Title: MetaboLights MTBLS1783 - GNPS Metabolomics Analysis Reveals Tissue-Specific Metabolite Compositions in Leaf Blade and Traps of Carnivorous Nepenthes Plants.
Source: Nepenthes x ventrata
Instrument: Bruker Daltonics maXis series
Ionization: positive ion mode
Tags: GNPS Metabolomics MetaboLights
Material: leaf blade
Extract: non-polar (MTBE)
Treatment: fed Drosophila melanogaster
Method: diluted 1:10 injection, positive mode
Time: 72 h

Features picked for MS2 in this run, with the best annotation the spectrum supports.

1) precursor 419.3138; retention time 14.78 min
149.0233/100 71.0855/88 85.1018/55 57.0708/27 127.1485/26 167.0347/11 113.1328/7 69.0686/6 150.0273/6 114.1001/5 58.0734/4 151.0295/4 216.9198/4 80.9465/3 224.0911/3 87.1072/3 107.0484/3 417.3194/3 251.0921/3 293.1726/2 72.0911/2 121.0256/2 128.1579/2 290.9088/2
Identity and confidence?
Level 2: Bis(3,5,5-trimethylhexyl) phthalate | C26H42O4 | [M+H]+ | CC(CCOC(=O)c1ccccc1C(=O)OCCC(C)CC(C)(C)C)CC(C)(C)C Stereochemistry is not determined.
Fragment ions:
  m/z 293.1726 C17H25O4+
  m/z 167.0347 C8H7O4+
  m/z 149.0233 C8H5O3+
  m/z 127.1485 C9H19+
  m/z 85.1018 C6H13+
  m/z 71.0855 C5H11+
  m/z 57.0708 C4H9+

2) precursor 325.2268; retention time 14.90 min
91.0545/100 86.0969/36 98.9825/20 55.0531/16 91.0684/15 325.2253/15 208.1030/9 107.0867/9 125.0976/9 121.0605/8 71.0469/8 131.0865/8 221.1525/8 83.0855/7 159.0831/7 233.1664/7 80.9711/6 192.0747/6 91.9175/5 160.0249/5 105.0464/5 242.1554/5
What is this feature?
Composition C21H29N2O+; not identified further.
Fragment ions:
  m/z 325.2253 C21H29N2O+ precursor
  m/z 91.0545 C7H7+
  m/z 86.0969 C5H12N+
  m/z 83.0855 C6H11+
  m/z 55.0531 C4H7+

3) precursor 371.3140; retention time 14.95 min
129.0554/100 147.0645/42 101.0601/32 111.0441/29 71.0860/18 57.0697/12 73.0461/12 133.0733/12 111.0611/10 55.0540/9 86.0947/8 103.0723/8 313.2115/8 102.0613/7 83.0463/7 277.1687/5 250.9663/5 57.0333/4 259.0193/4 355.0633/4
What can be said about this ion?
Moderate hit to Di(2-ethylhexyl) adipate, CCCCC(CC)COC(=O)CCCCC(=O)OCC(CC)CCCC; C22H42O4 as [M+H]+. The formula is firmer than the structure. (Lipids and lipid-like molecules / Fatty Acyls).
Fragment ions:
  m/z 147.0645 C6H11O4+
  m/z 129.0554 C6H9O3+
  m/z 111.0441 C6H7O2+
  m/z 101.0601 C5H9O2+
  m/z 71.0860 C5H11+
  m/z 57.0697 C4H9+
  m/z 55.0540 C4H7+

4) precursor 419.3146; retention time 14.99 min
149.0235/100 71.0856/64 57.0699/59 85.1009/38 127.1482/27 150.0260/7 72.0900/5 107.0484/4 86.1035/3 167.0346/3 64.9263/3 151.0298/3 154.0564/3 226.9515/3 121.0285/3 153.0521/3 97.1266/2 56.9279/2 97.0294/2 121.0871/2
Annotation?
Putatively Diisononyl phthalate (C26H42O4, [M+H]+): CC(C)CCCCCCOC(=O)c1ccccc1C(=O)OCCCCCCC(C)C Isomers are not excluded.
Fragment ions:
  m/z 149.0235 C8H5O3+
  m/z 121.0285 C7H5O2+
  m/z 85.1009 C6H13+
  m/z 71.0856 C5H11+
  m/z 57.0699 C4H9+

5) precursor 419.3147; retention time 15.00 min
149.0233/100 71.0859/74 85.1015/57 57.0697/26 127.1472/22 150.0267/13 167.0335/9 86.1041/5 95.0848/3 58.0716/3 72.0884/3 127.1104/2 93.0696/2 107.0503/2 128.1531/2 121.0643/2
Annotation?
[M+H]+ of Bis(3,5,5-trimethylhexyl) phthalate (C26H42O4); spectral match. O=C(OCCC(C)CC(C)(C)C)c1ccccc1C(=O)OCCC(C)CC(C)(C)C Isomers are not excluded.
Fragment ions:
  m/z 167.0335 C8H7O4+
  m/z 149.0233 C8H5O3+
  m/z 127.1472 C9H19+
  m/z 85.1015 C6H13+
  m/z 71.0859 C5H11+
  m/z 57.0697 C4H9+

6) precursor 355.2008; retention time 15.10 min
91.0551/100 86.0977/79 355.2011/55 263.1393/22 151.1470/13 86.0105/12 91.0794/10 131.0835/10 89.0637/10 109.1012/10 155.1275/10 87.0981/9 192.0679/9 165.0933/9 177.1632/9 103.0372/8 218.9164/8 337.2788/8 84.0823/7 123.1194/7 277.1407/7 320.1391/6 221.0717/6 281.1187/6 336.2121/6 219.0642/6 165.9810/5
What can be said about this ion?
Composition C21H27N2O3+; not identified further.
Fragment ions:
  m/z 355.2011 C21H27N2O3+ precursor
  m/z 263.1393 C14H19N2O3+ loss of C7H8
  m/z 177.1632 C13H21+
  m/z 151.1470 C11H19+
  m/z 109.1012 C8H13+
  m/z 91.0551 C7H7+

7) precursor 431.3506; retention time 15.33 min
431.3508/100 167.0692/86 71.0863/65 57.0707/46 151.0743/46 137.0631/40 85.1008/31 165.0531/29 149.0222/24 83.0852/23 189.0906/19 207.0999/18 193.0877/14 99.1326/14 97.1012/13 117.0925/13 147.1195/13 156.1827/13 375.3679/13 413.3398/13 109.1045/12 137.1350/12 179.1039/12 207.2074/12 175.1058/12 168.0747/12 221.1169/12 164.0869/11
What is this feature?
Composition C28H47O3+; not identified further.
Fragment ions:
  m/z 431.3508 C28H47O3+ precursor
  m/z 413.3398 C28H45O2+ loss of H2O
  m/z 221.1169 C13H17O3+
  m/z 207.0999 C12H15O3+
  m/z 189.0906 C12H13O2+
  m/z 167.0692 C9H11O3+
  m/z 165.0531 C9H9O3+
  m/z 151.0743 C9H11O2+
  m/z 149.0222 C8H5O3+
  m/z 97.1012 C7H13+
  m/z 85.1008 C6H13+
  m/z 83.0852 C6H11+
  m/z 71.0863 C5H11+
  m/z 57.0707 C4H9+

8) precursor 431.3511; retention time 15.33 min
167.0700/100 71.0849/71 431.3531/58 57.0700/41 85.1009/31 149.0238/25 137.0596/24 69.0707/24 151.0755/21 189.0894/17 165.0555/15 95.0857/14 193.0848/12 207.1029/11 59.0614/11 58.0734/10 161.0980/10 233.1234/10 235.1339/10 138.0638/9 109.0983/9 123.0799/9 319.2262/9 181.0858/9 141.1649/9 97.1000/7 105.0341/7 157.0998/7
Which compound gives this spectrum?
Ion formula probably C28H47O3+.
Fragment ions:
  m/z 431.3531 C28H47O3+ precursor
  m/z 319.2262 C20H31O3+
  m/z 235.1339 C14H19O3+
  m/z 193.0848 C11H13O3+
  m/z 189.0894 C12H13O2+
  m/z 181.0858 C10H13O3+
  m/z 167.0700 C9H11O3+
  m/z 157.0998 C12H13+
  m/z 151.0755 C9H11O2+
  m/z 149.0238 C8H5O3+
  m/z 137.0596 C8H9O2+
  m/z 123.0799 C8H11O+
  m/z 105.0341 C7H5O+
  m/z 97.1000 C7H13+
  m/z 95.0857 C7H11+
  m/z 85.1009 C6H13+
  m/z 71.0849 C5H11+
  m/z 69.0707 C5H9+
  m/z 57.0700 C4H9+

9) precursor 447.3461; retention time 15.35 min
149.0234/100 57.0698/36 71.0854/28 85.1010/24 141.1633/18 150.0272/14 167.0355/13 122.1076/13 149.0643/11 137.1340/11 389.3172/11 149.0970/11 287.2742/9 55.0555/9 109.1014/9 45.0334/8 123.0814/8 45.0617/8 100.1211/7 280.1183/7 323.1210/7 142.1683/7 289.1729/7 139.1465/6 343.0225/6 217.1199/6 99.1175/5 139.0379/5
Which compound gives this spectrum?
Likely formula C28H46O4 ([M+H]+, ion C28H47O4+). Class: Benzene and substituted derivatives.
Fragment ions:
  m/z 287.2742 C21H35+
  m/z 149.0234 C8H5O3+
  m/z 141.1633 C10H21+
  m/z 139.0379 C7H7O3+
  m/z 109.1014 C8H13+
  m/z 99.1175 C7H15+
  m/z 85.1010 C6H13+
  m/z 71.0854 C5H11+
  m/z 57.0698 C4H9+
  m/z 45.0334 C2H5O+

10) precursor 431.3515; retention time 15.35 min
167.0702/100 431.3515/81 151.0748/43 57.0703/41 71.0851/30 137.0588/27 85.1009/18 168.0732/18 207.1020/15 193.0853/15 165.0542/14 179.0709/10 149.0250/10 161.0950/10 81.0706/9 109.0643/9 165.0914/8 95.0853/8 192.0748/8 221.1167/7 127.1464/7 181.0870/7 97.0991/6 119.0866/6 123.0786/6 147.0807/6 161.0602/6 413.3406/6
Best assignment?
Composition C28H47O3+; not identified further.
Fragment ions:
  m/z 431.3515 C28H47O3+ precursor
  m/z 413.3406 C28H45O2+ loss of H2O
  m/z 221.1167 C13H17O3+
  m/z 207.1020 C12H15O3+
  m/z 193.0853 C11H13O3+
  m/z 179.0709 C10H11O3+
  m/z 167.0702 C9H11O3+
  m/z 165.0914 C10H13O2+
  m/z 165.0542 C9H9O3+
  m/z 161.0950 C11H13O+
  m/z 161.0602 C10H9O2+
  m/z 151.0748 C9H11O2+
  m/z 147.0807 C10H11O+
  m/z 137.0588 C8H9O2+
  m/z 109.0643 C7H9O+
  m/z 95.0853 C7H11+
  m/z 85.1009 C6H13+
  m/z 81.0706 C6H9+
  m/z 71.0851 C5H11+
  m/z 57.0703 C4H9+

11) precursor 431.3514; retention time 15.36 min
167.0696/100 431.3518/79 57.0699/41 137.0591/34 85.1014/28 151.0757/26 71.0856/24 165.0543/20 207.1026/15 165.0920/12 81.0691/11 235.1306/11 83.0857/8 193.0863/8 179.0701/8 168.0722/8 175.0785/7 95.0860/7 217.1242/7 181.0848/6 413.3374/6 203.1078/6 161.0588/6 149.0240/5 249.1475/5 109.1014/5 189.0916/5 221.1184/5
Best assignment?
Composition C28H47O3+; not identified further.
Fragment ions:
  m/z 431.3518 C28H47O3+ precursor
  m/z 249.1475 C15H21O3+
  m/z 193.0863 C11H13O3+
  m/z 189.0916 C12H13O2+
  m/z 181.0848 C10H13O3+
  m/z 179.0701 C10H11O3+
  m/z 167.0696 C9H11O3+
  m/z 165.0543 C9H9O3+
  m/z 161.0588 C10H9O2+
  m/z 151.0757 C9H11O2+
  m/z 149.0240 C8H5O3+
  m/z 137.0591 C8H9O2+
  m/z 109.1014 C8H13+
  m/z 95.0860 C7H11+
  m/z 85.1014 C6H13+
  m/z 83.0857 C6H11+
  m/z 81.0691 C6H9+
  m/z 71.0856 C5H11+
  m/z 57.0699 C4H9+

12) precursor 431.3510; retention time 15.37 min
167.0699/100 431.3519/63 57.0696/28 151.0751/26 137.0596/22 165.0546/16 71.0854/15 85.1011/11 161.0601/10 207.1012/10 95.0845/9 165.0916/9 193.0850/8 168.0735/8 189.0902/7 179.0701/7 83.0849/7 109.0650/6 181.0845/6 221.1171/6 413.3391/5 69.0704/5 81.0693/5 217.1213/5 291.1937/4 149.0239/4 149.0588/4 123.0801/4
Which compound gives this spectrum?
Composition C28H47O3+; not identified further.
Fragment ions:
  m/z 431.3519 C28H47O3+ precursor
  m/z 413.3391 C28H45O2+ loss of H2O
  m/z 291.1937 C18H27O3+
  m/z 221.1171 C13H17O3+
  m/z 217.1213 C14H17O2+
  m/z 207.1012 C12H15O3+
  m/z 193.0850 C11H13O3+
  m/z 189.0902 C12H13O2+
  m/z 181.0845 C10H13O3+
  m/z 179.0701 C10H11O3+
  m/z 167.0699 C9H11O3+
  m/z 165.0916 C10H13O2+
  m/z 165.0546 C9H9O3+
  m/z 161.0601 C10H9O2+
  m/z 151.0751 C9H11O2+
  m/z 149.0588 C9H9O2+
  m/z 149.0239 C8H5O3+
  m/z 137.0596 C8H9O2+
  m/z 123.0801 C8H11O+
  m/z 109.0650 C7H9O+
  m/z 95.0845 C7H11+
  m/z 85.1011 C6H13+
  m/z 83.0849 C6H11+
  m/z 81.0693 C6H9+
  m/z 71.0854 C5H11+
  m/z 69.0704 C5H9+
  m/z 57.0696 C4H9+

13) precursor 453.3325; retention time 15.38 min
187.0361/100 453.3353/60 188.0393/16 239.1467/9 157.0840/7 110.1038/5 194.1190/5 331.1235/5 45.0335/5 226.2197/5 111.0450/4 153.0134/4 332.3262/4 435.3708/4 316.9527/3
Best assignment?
Composition C28H46NaO3+; not identified further. This ion alone may not settle the call.
Fragment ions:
  m/z 453.3353 C28H46NaO3+ precursor
  m/z 187.0361 C9H8NaO3+
  m/z 157.0840 C6H14NaO3+
  m/z 45.0335 C2H5O+

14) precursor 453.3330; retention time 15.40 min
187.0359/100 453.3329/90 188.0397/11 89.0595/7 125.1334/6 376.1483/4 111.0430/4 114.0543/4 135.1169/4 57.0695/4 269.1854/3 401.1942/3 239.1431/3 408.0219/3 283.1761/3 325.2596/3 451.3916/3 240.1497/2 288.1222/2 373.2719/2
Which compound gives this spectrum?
Composition C28H46NaO3+; not identified further. This ion alone may not settle the call.
Fragment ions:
  m/z 453.3329 C28H46NaO3+ precursor
  m/z 187.0359 C9H8NaO3+

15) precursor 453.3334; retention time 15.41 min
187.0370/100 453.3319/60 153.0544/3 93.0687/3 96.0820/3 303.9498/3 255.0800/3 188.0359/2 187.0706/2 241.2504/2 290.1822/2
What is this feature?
Composition C28H46NaO3+; not identified further. This ion alone may not settle the call.
Fragment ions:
  m/z 453.3319 C28H46NaO3+ precursor
  m/z 187.0370 C9H8NaO3+

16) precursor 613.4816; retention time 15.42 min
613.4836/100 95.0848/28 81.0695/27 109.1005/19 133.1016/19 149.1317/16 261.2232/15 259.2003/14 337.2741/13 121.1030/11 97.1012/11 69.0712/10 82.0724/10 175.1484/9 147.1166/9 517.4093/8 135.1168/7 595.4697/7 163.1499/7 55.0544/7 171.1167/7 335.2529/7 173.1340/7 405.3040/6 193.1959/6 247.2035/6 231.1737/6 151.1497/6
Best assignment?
Composition C39H65O5+; not identified further.
Fragment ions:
  m/z 613.4836 C39H65O5+ precursor
  m/z 595.4697 C39H63O4+ loss of H2O
  m/z 337.2741 C21H37O3+
  m/z 247.2035 C17H27O+
  m/z 231.1737 C16H23O+
  m/z 193.1959 C14H25+
  m/z 175.1484 C13H19+
  m/z 171.1167 C13H15+
  m/z 149.1317 C11H17+
  m/z 147.1166 C11H15+
  m/z 135.1168 C10H15+
  m/z 133.1016 C10H13+
  m/z 109.1005 C8H13+
  m/z 97.1012 C7H13+
  m/z 95.0848 C7H11+
  m/z 81.0695 C6H9+
  m/z 55.0544 C4H7+

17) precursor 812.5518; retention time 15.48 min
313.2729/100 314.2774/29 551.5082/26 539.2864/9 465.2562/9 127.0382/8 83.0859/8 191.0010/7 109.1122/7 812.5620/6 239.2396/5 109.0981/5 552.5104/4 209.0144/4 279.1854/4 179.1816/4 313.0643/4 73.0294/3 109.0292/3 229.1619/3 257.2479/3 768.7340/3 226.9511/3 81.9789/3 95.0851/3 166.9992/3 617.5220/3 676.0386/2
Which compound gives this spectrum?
Ion formula probably C41H82NO12S+. Class: Glycerolipids.
Fragment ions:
  m/z 812.5620 C41H82NO12S+ precursor
  m/z 539.2864 C25H47O10S+
  m/z 313.2729 C19H37O3+
  m/z 191.0010 C6H7O5S+
  m/z 127.0382 C6H7O3+
  m/z 83.0859 C6H11+

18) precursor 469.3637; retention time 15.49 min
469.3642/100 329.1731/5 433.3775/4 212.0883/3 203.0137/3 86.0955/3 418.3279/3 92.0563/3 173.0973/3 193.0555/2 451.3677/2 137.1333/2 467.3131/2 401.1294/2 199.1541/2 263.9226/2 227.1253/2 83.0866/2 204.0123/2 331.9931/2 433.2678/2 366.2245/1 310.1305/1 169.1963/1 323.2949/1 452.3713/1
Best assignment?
No confident match or formula.

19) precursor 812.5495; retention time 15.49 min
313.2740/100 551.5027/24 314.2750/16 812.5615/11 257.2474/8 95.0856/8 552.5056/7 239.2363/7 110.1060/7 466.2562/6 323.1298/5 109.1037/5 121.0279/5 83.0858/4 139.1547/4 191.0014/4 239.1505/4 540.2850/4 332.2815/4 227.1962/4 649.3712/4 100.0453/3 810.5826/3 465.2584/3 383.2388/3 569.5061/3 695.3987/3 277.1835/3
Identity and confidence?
SQDG 16:0_16:0, C41H78O12S, [M+NH4]+; sulfoquinovosyldiacylglycerol by its class-specific fragments. Branching and the place of the chain on the backbone are not determined.
Fragment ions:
  m/z 812.5615 C41H82NO12S+ precursor
  m/z 551.5027 C35H67O4+
  m/z 323.1298 C17H23O4S+
  m/z 313.2740 C19H37O3+
  m/z 257.2474 C16H33O2+
  m/z 239.2363 C16H31O+
  m/z 121.0279 C7H5O2+
  m/z 95.0856 C7H11+
  m/z 83.0858 C6H11+

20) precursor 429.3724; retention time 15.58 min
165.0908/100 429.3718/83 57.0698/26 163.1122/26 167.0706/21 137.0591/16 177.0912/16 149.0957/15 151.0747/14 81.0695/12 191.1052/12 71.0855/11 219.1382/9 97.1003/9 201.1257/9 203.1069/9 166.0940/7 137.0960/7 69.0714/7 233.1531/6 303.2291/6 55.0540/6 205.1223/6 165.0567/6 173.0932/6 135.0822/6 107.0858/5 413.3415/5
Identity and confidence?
Ion formula probably C29H49O2+. Class: Prenol lipids.
Fragment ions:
  m/z 429.3718 C29H49O2+ precursor
  m/z 413.3415 C28H45O2+ loss of CH4
  m/z 303.2291 C20H31O2+
  m/z 233.1531 C15H21O2+
  m/z 219.1382 C14H19O2+
  m/z 205.1223 C13H17O2+
  m/z 203.1069 C13H15O2+
  m/z 201.1257 C14H17O+
  m/z 191.1052 C12H15O2+
  m/z 177.0912 C11H13O2+
  m/z 165.0908 C10H13O2+
  m/z 163.1122 C11H15O+
  m/z 151.0747 C9H11O2+
  m/z 149.0957 C10H13O+
  m/z 137.0960 C9H13O+
  m/z 137.0591 C8H9O2+
  m/z 107.0858 C8H11+
  m/z 97.1003 C7H13+
  m/z 81.0695 C6H9+
  m/z 71.0855 C5H11+
  m/z 57.0698 C4H9+
  m/z 55.0540 C4H7+
